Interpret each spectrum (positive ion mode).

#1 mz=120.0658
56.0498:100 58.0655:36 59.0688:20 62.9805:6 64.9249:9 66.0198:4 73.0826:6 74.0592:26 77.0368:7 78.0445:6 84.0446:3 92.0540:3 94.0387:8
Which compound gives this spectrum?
C4H10NO3+; most likely C4H9NO3 as [M+H]+. No structure assigned. Likely class: Carboxylic acids and derivatives. Confidence 0.98. Retention time: 1776 s.
Possible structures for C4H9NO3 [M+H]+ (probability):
- threonine, CC(O)C(N)C(=O)O: 17%
- other: 83%
Peak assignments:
- 56.0498: C3H6N+ loss of CH2O2 + H2O
- 58.0655: C3H8N+ loss of CH2O3
- 74.0592: C3H8NO+ loss of CH2O2

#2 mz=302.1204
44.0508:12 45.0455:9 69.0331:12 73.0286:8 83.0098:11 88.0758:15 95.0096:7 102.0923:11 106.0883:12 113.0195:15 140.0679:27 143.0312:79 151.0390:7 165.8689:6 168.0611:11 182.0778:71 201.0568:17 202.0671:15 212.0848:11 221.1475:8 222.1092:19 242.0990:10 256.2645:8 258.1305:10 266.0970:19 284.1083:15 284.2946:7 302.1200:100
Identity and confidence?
C11H21NNaO7+; most likely C11H21NO7 as [M+Na]+. No structure assigned. Confidence 0.92. Retention time: 1738 s.
Possible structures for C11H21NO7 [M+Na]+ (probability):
- CC(C)C(NC(C=O)C(O)C(O)C(O)CO)C(=O)O: 12%
- N-(1-deoxy-fructopyranos-1-yl)-valine betaine, CC(C)C(NCC1(O)OCC(O)C(O)C1O)C(=O)O: 5%
- other: 83%
Peak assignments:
- 69.0331: C4H5O+
- 73.0286: C3H5O2+
- 83.0098: C2H4NaO2+
- 88.0758: C4H10NO+
- 95.0096: C3H4NaO2+
- 102.0923: C5H12NO+
- 140.0679: C5H11NNaO2+
- 143.0312: C4H8NaO4+
- 151.0390: C8H7O3+
- 182.0778: C7H13NNaO3+
- 222.1092: C10H17NNaO3+ loss of CH4O4
- 242.0990: C9H17NNaO5+ loss of C2H4O2
- 258.1305: C10H21NNaO5+ loss of CO2
- 302.1200: precursor

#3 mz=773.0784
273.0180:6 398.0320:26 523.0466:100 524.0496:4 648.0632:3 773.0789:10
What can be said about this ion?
No confident match or formula. Retention time: 1457 s.

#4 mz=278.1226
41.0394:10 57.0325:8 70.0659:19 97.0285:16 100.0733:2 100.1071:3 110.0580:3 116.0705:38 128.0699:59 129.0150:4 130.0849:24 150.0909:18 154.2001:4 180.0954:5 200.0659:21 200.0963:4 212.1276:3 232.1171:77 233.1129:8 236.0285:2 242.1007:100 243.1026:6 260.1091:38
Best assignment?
C11H20NO7+; most likely C11H19NO7 as [M+H]+. No structure assigned. Likely class: Carboxylic acids and derivatives. Confidence 0.97. Retention time: 1759 s.
Possible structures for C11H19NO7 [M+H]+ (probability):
- O=C(CN1CCCC1C(=O)O)C(O)C(O)C(O)CO: 38%
- N-(1-Deoxy-1-fructosyl)proline, O=C(O)C1CCCN1CC1(O)OC(CO)C(O)C1O: 17%
- O=C(O)C1CCCN1CC1(O)OCC(O)C(O)C1O: 9%
- O=C(OC1C(O)C(O)OC(CO)C1O)C1CCCN1: 4%
- O=C(OCC1OC(O)C(O)C(O)C1O)C1CCCN1: 3%
- other: 29%
Peak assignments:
- 41.0394: C3H5+
- 57.0325: C3H5O+
- 70.0659: C4H8N+
- 97.0285: C5H5O2+
- 116.0705: C5H10NO2+
- 128.0699: C6H10NO2+
- 150.0909: C9H12NO+
- 232.1171: C10H18NO5+ loss of CH2O2
- 242.1007: C11H16NO5+ loss of 2 H2O

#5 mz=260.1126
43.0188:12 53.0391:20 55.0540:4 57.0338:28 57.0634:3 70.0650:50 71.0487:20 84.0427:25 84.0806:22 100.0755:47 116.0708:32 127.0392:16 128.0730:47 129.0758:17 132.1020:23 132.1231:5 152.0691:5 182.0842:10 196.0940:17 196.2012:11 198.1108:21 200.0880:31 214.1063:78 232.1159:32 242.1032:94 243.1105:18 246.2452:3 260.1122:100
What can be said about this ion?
Composition C11H18NO6+; not identified further. Likely class: Carboxylic acids and derivatives. Confidence 1.00. Retention time: 1795 s.
Peak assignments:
- 43.0188: C2H3O+
- 53.0391: C4H5+
- 57.0338: C3H5O+
- 70.0650: C4H8N+
- 71.0487: C4H7O+
- 84.0806: C5H10N+
- 100.0755: C5H10NO+
- 116.0708: C5H10NO2+
- 127.0392: C6H7O3+
- 132.1020: C6H14NO2+
- 214.1063: C10H16NO4+ loss of CH2O2
- 242.1032: C11H16NO5+ loss of H2O
- 243.1105: C11H17NO5+•
- 260.1122: precursor

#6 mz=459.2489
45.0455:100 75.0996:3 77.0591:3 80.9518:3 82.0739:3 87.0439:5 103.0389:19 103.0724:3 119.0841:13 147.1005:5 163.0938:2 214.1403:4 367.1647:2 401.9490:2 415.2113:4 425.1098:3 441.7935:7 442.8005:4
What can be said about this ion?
Unassigned. Retention time: 1588 s.

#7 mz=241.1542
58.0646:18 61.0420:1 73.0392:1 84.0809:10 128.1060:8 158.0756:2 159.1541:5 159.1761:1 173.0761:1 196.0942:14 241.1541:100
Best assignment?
Composition C12H21N2O3+; not identified further. Likely class: Carboxylic acids and derivatives. Confidence 1.00. Retention time: 1232 s.
Possible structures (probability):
- N,N-dimethyl-prolyl-proline, C[N+]1(C)CCCC1C(=O)N1CCCC1C(=O)O as [M]+: 30%
- CN(C)CCC=CC(=O)N1CCCC1C(=O)O as [M+H]+ (in silico): 3%
- other: 67%
Peak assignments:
- 58.0646: C3H8N+
- 84.0809: C5H10N+
- 128.1060: C7H14NO+
- 241.1541: precursor

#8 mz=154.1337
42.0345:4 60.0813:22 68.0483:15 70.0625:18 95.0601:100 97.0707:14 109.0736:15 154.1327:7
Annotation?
Composition C8H16N3+; not identified further. May be an in-source fragment. Confidence 0.93. Retention time: 1866 s.
Peak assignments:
- 42.0345: C2H4N+
- 60.0813: C3H10N+ loss of C5H6N2
- 95.0601: C5H7N2+ loss of C3H9N
- 154.1327: precursor

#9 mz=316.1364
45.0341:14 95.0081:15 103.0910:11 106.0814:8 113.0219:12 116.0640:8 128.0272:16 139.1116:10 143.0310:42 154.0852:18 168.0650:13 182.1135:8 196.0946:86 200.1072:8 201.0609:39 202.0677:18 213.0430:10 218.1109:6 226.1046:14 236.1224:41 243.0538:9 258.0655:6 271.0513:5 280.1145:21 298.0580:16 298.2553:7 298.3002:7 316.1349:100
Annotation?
C12H23NNaO7+; most likely C12H23NO7 as [M+Na]+. No structure assigned. Likely class: Carboxylic acids and derivatives. Confidence 0.92. Retention time: 1562 s.
Possible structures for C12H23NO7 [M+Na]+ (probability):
- CC(C)CC(NC(C=O)C(O)C(O)C(O)CO)C(=O)O: 9%
- CCC(C)C(NC(C=O)C(O)C(O)C(O)CO)C(=O)O (in silico): 8%
- other: 83%
Peak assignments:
- 45.0341: C2H5O+
- 113.0219: C3H6NaO3+
- 139.1116: C9H15O+
- 143.0310: C4H8NaO4+
- 154.0852: C8H12NO2+
- 168.0650: C8H10NO3+
- 196.0946: C8H15NNaO3+
- 202.0677: C6H13NNaO5+
- 226.1046: C9H17NNaO4+ loss of C3H6O3
- 316.1349: precursor

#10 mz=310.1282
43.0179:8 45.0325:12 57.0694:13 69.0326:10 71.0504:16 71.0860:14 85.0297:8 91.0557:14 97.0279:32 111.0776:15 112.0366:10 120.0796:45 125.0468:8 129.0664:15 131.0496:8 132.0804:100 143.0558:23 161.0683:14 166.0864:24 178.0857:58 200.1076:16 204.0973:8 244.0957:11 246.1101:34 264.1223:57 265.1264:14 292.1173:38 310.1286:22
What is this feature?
Composition C15H20NO6+; not identified further. Likely class: Carboxylic acids and derivatives. Confidence 1.00. Retention time: 1473 s.
Peak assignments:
- 43.0179: C2H3O+
- 45.0325: C2H5O+
- 57.0694: C4H9+
- 69.0326: C4H5O+
- 71.0860: C5H11+
- 97.0279: C5H5O2+
- 120.0796: C8H10N+
- 131.0496: C9H7O+
- 132.0804: C9H10N+
- 166.0864: C9H12NO2+
- 178.0857: C10H12NO2+
- 200.1076: C13H14NO+
- 244.0957: C14H14NO3+ loss of CH6O3
- 264.1223: C14H18NO4+ loss of CH2O2
- 292.1173: C15H18NO5+ loss of H2O
- 310.1286: precursor

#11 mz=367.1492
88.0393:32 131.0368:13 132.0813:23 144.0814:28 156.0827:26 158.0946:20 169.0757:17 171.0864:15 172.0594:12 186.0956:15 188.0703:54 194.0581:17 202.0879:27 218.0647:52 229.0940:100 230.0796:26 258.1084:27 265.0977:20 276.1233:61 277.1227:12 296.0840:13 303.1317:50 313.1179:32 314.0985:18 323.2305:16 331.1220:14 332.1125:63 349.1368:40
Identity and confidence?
C17H23N2O7+; most likely C17H22N2O7 as [M+H]+. No structure assigned. Confidence 0.99. Retention time: 1600 s.
Possible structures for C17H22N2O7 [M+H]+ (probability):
- 1-beta-D-Glucopyranosyl-L-tryptophan, NC(Cc1cn(C2OC(CO)C(O)C(O)C2O)c2ccccc12)C(=O)O: 35%
- O=C(O)C1Cc2c([nH]c3ccccc23)C(C(O)C(O)C(O)C(O)CO)N1: 16%
- Tryptophan 2-C-mannoside, NC(Cc1c(C2OC(CO)C(O)C(O)C2O)[nH]c2ccccc12)C(=O)O: 6%
- NC(Cc1c[nH]c2ccccc12)C(=O)OC1C(O)OC(CO)C(O)C1O: 5%
- other: 38%
Peak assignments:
- 88.0393: C3H6NO2+
- 131.0368: C8H5NO+•
- 132.0813: C9H10N+
- 144.0814: C10H10N+
- 169.0757: C11H9N2+
- 172.0594: C7H10NO4+
- 188.0703: C11H10NO2+
- 194.0581: C10H10O4+•
- 218.0647: C8H12NO6+
- 229.0940: C10H15NO5+•
- 230.0796: C13H12NO3+
- 258.1084: C12H18O6+•
- 265.0977: C16H13N2O2+
- 276.1233: C15H18NO4+ loss of C2H5NO3
- 313.1179: C17H17N2O4+ loss of 3 H2O
- 332.1125: C17H18NO6+ loss of H2O + NH3
- 349.1368: C17H21N2O6+ loss of H2O

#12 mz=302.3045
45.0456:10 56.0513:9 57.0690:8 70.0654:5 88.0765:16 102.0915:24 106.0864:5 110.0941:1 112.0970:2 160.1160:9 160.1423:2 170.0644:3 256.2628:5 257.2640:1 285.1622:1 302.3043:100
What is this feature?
Composition C18H40NO2+; not identified further. Confidence 1.00. Retention time: 1854 s.
Possible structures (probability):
- stearic acid, CCCCCCCCCCCCCCCCCC(=O)O as [M+NH4]+: 30%
- 2,2'-(Tetradecylimino)diethanol, CCCCCCCCCCCCCCN(CCO)CCO as [M+H]+: 26%
- other: 44%
Peak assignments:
- 57.0690: C4H9+
- 70.0654: C4H8N+
- 88.0765: C4H10NO+
- 102.0915: C5H12NO+
- 106.0864: C4H12NO2+
- 256.2628: C16H34NO+ loss of C2H6O
- 302.3043: precursor

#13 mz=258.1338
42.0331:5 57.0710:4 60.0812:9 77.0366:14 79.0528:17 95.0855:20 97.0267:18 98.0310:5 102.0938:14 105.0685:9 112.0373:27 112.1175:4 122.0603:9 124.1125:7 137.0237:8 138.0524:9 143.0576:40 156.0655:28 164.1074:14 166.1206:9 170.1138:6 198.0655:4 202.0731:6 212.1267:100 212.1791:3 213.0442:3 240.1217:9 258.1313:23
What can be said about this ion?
C12H20NO5+; most likely C12H19NO5 as [M+H]+. No structure assigned. Confidence 0.92. Retention time: 1589 s.
Peak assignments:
- 42.0331: C2H4N+
- 60.0812: C3H10N+
- 95.0855: C7H11+
- 122.0603: C7H8NO+
- 124.1125: C8H14N+
- 137.0237: C7H5O3+
- 156.0655: C7H10NO3+
- 164.1074: C10H14NO+ loss of C2H6O4
- 212.1267: C11H18NO3+ loss of CH2O2
- 240.1217: C12H18NO4+ loss of H2O
- 258.1313: precursor

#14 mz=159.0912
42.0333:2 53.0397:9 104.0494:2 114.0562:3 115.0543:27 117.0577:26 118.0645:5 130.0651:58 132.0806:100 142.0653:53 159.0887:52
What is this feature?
C10H10N2, [M+H]+: 1,5-Naphthalenediamine or an isomer (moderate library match). c1ccc2c(N)cccc2c1N. Belongs to Benzenoids > Naphthalenes. Retention time: 1240 s.
Peak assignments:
- 115.0543: C9H7+ loss of CH4N2
- 117.0577: C8H7N+•
- 130.0651: C9H8N+ loss of CH3N
- 132.0806: C9H10N+ loss of HCN
- 142.0653: C10H8N+ loss of NH3

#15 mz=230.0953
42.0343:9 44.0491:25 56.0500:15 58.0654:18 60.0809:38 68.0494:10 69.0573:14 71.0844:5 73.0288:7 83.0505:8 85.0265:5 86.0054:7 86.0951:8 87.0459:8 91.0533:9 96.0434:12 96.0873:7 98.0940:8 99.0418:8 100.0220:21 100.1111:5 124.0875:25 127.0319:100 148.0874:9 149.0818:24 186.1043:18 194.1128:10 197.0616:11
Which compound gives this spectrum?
Composition C9H16N3O2S+; not identified further. Likely class: Carboxylic acids and derivatives. Confidence 1.00. Retention time: 1559 s.
Peak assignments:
- 42.0343: C2H4N+
- 44.0491: C2H6N+
- 56.0500: C3H6N+
- 58.0654: C3H8N+
- 60.0809: C3H10N+
- 68.0494: C4H6N+
- 73.0288: C3H5O2+
- 86.0054: C3H4NS+
- 91.0533: C7H7+
- 96.0434: C5H6NO+
- 100.0220: C4H6NS+
- 100.1111: C6H14N+
- 124.0875: C6H10N3+
- 127.0319: C5H7N2S+
- 148.0874: C8H10N3+ loss of CH6O2S
- 197.0616: C8H11N3OS+•

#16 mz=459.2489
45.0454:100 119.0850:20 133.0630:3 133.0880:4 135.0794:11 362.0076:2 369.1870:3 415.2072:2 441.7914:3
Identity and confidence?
Unknown. Retention time: 1865 s.

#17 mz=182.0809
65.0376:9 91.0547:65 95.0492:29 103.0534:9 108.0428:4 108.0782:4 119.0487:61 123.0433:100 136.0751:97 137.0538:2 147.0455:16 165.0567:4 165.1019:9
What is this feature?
Tyrosine, C9H11NO3, [M+H]+, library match (level 2). SMILES c1(O)ccc(CC(N)C(=O)O)cc1. Compound class: Carboxylic acids and derivatives. Retention time: 1459 s.
Peak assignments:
- 91.0547: C7H7+ benzyl/tropylium
- 95.0492: C6H7O+ from *c1ccc(O)cc1
- 103.0534: C8H7+ loss of CH5NO3
- 119.0487: C8H7O+ loss of CH5NO2
- 123.0433: C7H7O2+ loss of C2H5NO
- 136.0751: C8H10NO+ tyrosine immonium

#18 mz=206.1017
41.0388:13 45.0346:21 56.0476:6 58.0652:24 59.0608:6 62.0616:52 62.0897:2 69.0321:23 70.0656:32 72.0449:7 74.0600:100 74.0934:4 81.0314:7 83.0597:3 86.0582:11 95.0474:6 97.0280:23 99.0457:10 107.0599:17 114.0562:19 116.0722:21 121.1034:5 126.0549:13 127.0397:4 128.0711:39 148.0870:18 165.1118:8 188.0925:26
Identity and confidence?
Composition C8H16NO5+; not identified further. Confidence 0.99. Retention time: 1694 s.
Peak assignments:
- 41.0388: C3H5+
- 58.0652: C3H8N+
- 70.0656: C4H8N+
- 72.0449: C3H6NO+
- 74.0600: C3H8NO+
- 97.0280: C5H5O2+
- 126.0549: C6H8NO2+ loss of C2H8O3
- 128.0711: C6H10NO2+ loss of C2H6O3
- 188.0925: C8H14NO4+ loss of H2O

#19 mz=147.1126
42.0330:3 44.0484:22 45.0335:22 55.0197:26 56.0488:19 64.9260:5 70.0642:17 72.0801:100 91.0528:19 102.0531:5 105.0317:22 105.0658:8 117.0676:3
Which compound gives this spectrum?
Composition C6H15N2O2+; not identified further. Likely class: Carboxylic acids and derivatives. Confidence 1.00. Retention time: 1770 s.
Peak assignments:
- 44.0484: C2H6N+
- 45.0335: C2H5O+
- 56.0488: C3H6N+ loss of C3H9NO2
- 70.0642: C4H8N+ loss of C2H7NO2
- 72.0801: C4H10N+ loss of C2H5NO2
- 105.0658: C3H9N2O2+ loss of C3H6

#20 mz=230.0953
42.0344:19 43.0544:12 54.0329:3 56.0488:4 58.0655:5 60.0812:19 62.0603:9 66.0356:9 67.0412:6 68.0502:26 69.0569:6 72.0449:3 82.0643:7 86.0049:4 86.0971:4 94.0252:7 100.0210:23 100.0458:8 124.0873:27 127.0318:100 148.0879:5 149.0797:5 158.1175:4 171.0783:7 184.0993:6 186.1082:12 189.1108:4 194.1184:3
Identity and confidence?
Tentative: Ergothioneine (C9H15N3O2S, [M+H]+), C[N+](C)(C)C(Cc1cnc([S-])[nH]1)C(=O)O, or a close isomer. Compound class: Organic acids and derivatives > Carboxylic acids and derivatives. Retention time: 1600 s.
Peak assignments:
- 42.0344: C2H4N+
- 60.0812: C3H10N+
- 68.0502: C4H6N+
- 86.0049: C3H4NS+
- 100.0210: C4H6NS+
- 127.0318: C5H7N2S+

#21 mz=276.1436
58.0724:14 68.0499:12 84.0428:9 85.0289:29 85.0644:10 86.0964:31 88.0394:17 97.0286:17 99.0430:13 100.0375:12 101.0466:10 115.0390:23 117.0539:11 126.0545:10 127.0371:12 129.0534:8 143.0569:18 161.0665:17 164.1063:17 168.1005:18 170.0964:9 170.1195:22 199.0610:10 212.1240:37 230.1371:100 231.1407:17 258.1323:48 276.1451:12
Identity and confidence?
Composition C12H22NO6+; not identified further. Confidence 0.98. Retention time: 1603 s.
Peak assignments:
- 68.0499: C4H6N+
- 85.0289: C4H5O2+
- 85.0644: C5H9O+
- 86.0964: C5H12N+
- 88.0394: C3H6NO2+
- 97.0286: C5H5O2+
- 99.0430: C5H7O2+
- 115.0390: C5H7O3+
- 117.0539: C5H9O3+
- 126.0545: C6H8NO2+
- 164.1063: C10H14NO+
- 199.0610: C9H11O5+ loss of C3H11NO
- 230.1371: C11H20NO4+ loss of CH2O2
- 258.1323: C12H20NO5+ loss of H2O
- 276.1451: precursor

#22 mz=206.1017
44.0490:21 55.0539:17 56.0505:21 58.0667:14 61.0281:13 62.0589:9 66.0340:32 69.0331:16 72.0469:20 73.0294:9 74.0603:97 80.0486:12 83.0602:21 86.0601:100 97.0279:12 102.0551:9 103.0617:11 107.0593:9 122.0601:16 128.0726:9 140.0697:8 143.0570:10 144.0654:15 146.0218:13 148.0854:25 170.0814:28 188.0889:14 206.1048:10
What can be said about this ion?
Composition C8H16NO5+; not identified further. Confidence 0.99. Retention time: 1727 s.
Peak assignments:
- 44.0490: C2H6N+
- 55.0539: C4H7+
- 56.0505: C3H6N+
- 61.0281: C2H5O2+
- 62.0589: C2H8NO+
- 66.0340: C4H4N+
- 69.0331: C4H5O+
- 73.0294: C3H5O2+
- 74.0603: C3H8NO+
- 80.0486: C5H6N+
- 86.0601: C4H8NO+
- 97.0279: C5H5O2+
- 102.0551: C4H8NO2+
- 122.0601: C7H8NO+ loss of CH8O4
- 140.0697: C7H10NO2+ loss of CH6O3
- 144.0654: C6H10NO3+ loss of C2H6O2
- 170.0814: C8H12NO3+ loss of 2 H2O

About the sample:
Organism: Homo sapiens
Instrument: 6545 Q-TOF LC/MS
This injection: dose: 15 uL injection
Title: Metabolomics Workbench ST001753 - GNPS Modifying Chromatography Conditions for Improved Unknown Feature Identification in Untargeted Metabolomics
